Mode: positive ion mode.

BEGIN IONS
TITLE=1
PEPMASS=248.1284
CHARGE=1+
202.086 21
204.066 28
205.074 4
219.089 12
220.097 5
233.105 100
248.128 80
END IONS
Likely formula C14H17NO3 ([M+H]+, ion C14H18NO3+). RT = 259 s

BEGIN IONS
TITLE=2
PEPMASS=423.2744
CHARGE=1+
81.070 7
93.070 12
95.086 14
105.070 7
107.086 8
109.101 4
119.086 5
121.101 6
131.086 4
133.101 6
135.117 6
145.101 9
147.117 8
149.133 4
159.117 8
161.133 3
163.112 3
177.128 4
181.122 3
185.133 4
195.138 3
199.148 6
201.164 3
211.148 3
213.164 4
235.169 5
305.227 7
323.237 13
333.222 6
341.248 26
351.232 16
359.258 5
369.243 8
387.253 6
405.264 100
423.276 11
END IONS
Likely formula C24H38O6 ([M+H]+, ion C24H39O6+). RT = 261 s

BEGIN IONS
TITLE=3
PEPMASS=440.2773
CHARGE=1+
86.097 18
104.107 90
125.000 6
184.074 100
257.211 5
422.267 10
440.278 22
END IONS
Lipid: LPC 12:0 (C20H42NO7P, [M+H]+). RT = 261 s

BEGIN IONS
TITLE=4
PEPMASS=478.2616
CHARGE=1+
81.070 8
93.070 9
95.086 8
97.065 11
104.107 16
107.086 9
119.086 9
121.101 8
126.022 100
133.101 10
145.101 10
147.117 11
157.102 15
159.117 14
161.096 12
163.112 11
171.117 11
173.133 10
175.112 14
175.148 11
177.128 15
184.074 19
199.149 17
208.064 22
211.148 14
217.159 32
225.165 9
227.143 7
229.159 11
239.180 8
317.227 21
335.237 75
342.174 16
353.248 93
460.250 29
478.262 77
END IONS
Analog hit: taurohyocholic acid | CC(CCC(=O)NCCS(=O)(=O)O)C1CCC2C3C(O)C(O)C4CC(O)CCC4(C)C3CCC12C | [M+H-2H2O]+ | delta -2.0157 | -H2. Ion formula C26H40NO5S+. The formula is firmer than the structure. RT = 263 s

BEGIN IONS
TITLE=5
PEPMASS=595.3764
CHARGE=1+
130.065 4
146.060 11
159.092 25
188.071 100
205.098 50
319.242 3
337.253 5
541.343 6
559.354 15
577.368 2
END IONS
Likely formula C35H50N2O6 ([M+H]+, ion C35H51N2O6+). RT = 264 s

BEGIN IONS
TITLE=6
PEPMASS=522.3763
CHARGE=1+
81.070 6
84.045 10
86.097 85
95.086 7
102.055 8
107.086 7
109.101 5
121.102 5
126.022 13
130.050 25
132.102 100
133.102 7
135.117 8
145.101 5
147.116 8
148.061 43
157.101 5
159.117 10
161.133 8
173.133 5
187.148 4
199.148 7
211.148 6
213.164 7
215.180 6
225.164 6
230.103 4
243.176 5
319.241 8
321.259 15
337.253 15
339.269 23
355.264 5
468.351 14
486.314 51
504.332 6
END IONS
Likely formula C30H51NO6 ([M+H]+, ion C30H52NO6+). Class: Steroids and steroid derivatives. RT = 265 s

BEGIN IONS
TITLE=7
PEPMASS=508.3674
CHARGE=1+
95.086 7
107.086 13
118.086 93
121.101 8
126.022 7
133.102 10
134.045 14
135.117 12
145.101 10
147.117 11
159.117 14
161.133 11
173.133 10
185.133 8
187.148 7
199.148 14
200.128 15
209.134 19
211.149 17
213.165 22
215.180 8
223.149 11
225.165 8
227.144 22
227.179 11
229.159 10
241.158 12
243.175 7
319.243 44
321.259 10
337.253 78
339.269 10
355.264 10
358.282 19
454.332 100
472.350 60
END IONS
[M+H]+ of C29H49NO6: Val-CA, CC(C)C(NC(=O)CCC(C)C1CCC2C3C(O)CC4CC(O)CCC4(C)C3CC(O)C12C)C(=O)O, or an isomer much like it. RT = 267 s.
Chance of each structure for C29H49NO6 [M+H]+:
Val-CA, CC(C)C(NC(=O)CCC(C)C1CCC2C3C(O)CC4CC(O)CCC4(C)C3CC(O)C12C)C(=O)O, p=0.21
not listed, p=0.79

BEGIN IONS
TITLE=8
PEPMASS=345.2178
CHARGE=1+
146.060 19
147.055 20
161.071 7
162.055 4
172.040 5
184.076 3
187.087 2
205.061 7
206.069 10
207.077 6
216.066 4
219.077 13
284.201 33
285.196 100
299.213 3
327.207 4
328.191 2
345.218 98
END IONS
Likely formula C20H28N2O3 ([M+H]+, ion C20H29N2O3+). RT = 269 s

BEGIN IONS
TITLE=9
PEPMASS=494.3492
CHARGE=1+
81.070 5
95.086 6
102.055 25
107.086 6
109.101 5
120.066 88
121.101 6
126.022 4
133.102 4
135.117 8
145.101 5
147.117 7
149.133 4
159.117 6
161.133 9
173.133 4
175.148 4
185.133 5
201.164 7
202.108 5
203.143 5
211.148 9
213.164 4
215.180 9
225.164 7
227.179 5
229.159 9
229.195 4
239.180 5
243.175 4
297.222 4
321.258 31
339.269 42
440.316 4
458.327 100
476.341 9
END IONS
[M+H]+, C28H47NO6, CC(O)C(NC(=O)CCC(C)C1CCC2C3CCC4CC(O)CCC4(C)C3CC(O)C12C)C(=O)O, Thr-DCA [level 2] Alternative with the same formula: Thr-HDCA (CC(O)C(NC(=O)CCC(C)C1CCC2C3CC(O)C4CC(O)CCC4(C)C3CCC12C)C(=O)O). RT = 270 s

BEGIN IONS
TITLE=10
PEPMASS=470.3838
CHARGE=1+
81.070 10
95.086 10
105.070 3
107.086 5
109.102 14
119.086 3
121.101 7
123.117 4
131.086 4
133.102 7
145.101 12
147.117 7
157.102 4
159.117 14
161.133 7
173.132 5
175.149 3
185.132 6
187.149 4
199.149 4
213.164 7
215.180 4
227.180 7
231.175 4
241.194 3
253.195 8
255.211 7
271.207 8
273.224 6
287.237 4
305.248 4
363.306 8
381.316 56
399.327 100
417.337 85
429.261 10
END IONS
[M+NH4]+ of C27H48O5: Latimerol, CC(CCCC(CO)CO)C1CCC2C3C(O)CC4CC(O)CCC4(C)C3CC(O)C12C, or an isomer much like it. Class: Steroids and steroid derivatives. RT = 271 s.
Chance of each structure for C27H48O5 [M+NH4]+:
Latimerol, CC(CCCC(CO)CO)C1CCC2C3C(O)CC4CC(O)CCC4(C)C3CC(O)C12C, p=0.14
not listed, p=0.86

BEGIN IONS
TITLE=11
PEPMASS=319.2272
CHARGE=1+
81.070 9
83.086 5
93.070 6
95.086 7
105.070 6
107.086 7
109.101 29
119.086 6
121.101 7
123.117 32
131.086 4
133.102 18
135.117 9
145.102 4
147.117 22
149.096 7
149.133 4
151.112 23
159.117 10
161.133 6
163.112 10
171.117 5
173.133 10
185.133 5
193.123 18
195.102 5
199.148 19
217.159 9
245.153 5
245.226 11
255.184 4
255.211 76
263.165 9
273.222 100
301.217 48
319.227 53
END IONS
Ion formula C20H31O3+; adduct and structure open. RT = 273 s

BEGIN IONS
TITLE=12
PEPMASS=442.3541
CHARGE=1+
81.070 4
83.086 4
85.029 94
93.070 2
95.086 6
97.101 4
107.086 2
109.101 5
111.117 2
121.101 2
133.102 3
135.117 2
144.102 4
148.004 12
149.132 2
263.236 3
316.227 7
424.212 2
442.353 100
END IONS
Level 3: CAR 18:1;O | C25H47NO5 | [M+H]+. RT = 274 s

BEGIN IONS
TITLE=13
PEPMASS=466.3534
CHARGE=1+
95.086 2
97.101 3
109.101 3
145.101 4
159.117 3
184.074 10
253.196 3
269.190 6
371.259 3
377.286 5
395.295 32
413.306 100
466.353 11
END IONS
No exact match. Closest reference: trihydroxycholestanoic acid, CC(CCCC(C)C1CCC2C3C(O)CC4CC(O)CCC4(C)C3CC(O)C12C)C(=O)O ([M+NH4]+ 468.3684), shifted by -2.0157 (-H2). Ion C27H48NO5+, neutral C27H44O5. Probably two fewer hydrogens (one more ring or double bond); the site is not known. The formula is firmer than the structure. RT = 275 s

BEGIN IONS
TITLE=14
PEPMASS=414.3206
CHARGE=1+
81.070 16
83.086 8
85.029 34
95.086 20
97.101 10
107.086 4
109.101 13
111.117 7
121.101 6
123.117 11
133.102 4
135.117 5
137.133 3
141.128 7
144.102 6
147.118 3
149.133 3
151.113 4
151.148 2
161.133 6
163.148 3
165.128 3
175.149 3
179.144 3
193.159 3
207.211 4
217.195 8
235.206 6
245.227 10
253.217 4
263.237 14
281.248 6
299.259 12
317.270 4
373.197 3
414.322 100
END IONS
Lipid: CAR 16:1;O (C23H43NO5, [M+H]+). RT = 276 s

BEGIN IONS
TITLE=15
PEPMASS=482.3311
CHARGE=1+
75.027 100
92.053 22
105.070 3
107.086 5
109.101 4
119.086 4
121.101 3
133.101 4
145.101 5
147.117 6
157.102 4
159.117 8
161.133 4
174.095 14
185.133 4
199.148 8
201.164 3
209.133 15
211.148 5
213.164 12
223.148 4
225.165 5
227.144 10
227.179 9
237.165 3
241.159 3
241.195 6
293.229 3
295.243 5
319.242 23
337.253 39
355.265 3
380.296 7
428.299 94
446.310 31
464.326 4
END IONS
Likely formula C27H47NO4S ([M+H]+, ion C27H48NO4S+). RT = 277 s.
Chance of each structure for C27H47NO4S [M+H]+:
CSCCNC(=O)CCC(C)C1CCC2C3C(O)CC4CC(O)CCC4(C)C3CC(O)C12C, p=0.45
CSCCNC(=O)CCC(C)C1CCC2C3C(O)C(O)C4CC(O)CCC4(C)C3CCC12C, p=0.14
CSCCNC(=O)CCC(C)C1C(O)CC2C3C(O)CC4CC(O)CCC4(C)C3CCC21C (in silico), p=0.03
not listed, p=0.38

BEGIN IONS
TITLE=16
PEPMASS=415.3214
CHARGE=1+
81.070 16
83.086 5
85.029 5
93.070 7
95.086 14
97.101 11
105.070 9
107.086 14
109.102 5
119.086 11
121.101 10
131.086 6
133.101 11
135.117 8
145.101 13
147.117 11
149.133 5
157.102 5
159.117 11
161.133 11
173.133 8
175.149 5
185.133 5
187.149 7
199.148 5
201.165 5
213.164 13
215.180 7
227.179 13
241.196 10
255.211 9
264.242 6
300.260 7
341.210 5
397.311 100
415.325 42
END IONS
Ion formula C27H43O3+; adduct and structure open. Class: Steroids and steroid derivatives. RT = 280 s

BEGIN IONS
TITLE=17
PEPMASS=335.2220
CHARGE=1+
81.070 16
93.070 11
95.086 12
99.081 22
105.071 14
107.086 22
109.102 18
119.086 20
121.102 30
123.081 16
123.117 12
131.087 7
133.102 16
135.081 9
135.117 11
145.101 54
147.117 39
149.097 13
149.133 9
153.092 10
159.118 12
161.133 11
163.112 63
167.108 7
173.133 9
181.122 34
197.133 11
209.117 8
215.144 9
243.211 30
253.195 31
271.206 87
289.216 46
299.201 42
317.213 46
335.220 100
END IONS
Level 3: C20H30O4 | [M+H]+ | C=CC1(C)CC(O)C2(CCC3C(C)(C(=O)O)CCCC3(C)C2=O)C1 or isomer. RT = 281 s

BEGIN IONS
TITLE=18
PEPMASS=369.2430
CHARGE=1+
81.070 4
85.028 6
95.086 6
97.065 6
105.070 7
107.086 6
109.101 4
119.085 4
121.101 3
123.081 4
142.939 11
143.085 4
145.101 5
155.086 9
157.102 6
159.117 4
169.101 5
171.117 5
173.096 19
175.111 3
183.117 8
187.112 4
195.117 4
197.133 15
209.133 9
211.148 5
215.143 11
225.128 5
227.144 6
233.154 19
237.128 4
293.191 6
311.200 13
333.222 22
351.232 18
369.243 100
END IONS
Ion formula C24H33O3+; adduct and structure open. Class: Steroids and steroid derivatives. RT = 283 s

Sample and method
Sample origin: Mus musculus
Mass spectrometer: Q Exactive
Sample metadata: material: feces
Dataset: IHCair BSH mouse fecal QE
Repository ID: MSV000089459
